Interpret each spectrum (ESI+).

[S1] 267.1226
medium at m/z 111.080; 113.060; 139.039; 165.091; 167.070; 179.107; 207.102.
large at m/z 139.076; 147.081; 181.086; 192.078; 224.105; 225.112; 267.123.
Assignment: Ion C14H19O5+, likely [M+H]+ of C14H18O5; structure open. Elutes at 2.6 min.

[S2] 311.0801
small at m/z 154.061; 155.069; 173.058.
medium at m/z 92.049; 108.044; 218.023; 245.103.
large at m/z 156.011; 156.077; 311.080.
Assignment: C12H14N4O4S, seen as [M+H]+. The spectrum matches Sulfadimethoxine, c1cc(N)ccc1S(=O)(=O)Nc1cc(OC)nc(OC)n1 (MSI level 2). Alternative with the same formula: Sulfadoxine (COc1ncnc(NS(=O)(=O)c2ccc(N)cc2)c1OC). Belongs to Benzene and substituted derivatives. Elutes at 2.6 min.

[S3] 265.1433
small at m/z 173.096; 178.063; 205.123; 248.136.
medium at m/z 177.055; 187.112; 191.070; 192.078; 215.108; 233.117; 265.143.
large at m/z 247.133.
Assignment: Composition C15H21O4+; not identified further. Elutes at 2.6 min.

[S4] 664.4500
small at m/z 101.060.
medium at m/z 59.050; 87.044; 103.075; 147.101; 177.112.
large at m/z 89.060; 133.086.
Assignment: Ion C30H66NO14+, likely [M+NH4]+ of C30H62O14; structure open. Class: Organooxygen compounds. Elutes at 2.6 min.

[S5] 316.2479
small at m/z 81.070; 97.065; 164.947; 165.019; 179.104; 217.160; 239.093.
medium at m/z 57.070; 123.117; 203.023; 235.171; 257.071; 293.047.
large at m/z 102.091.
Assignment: Composition C17H34NO4+; not identified further. Elutes at 2.7 min.

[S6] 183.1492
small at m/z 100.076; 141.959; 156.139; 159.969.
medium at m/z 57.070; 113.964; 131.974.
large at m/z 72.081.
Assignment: Ion C10H19N2O+, likely [M+H]+ of C10H18N2O; structure open. Elutes at 2.7 min.

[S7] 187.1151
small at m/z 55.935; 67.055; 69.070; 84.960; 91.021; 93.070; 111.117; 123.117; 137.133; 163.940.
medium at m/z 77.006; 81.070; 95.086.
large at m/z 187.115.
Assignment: Composition C10H19OS+; not identified further. Elutes at 2.7 min.

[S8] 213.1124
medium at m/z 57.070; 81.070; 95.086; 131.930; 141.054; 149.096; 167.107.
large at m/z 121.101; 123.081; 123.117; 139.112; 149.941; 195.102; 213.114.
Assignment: Composition C11H17O4+; not identified further. Elutes at 2.7 min.

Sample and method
Source given for the study: environmental samples
Mass spectrometer: Q Exactive
Preparation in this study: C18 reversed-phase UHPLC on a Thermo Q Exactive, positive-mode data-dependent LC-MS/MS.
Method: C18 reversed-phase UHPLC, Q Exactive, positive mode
Data set: EMP 500 Metabolomics
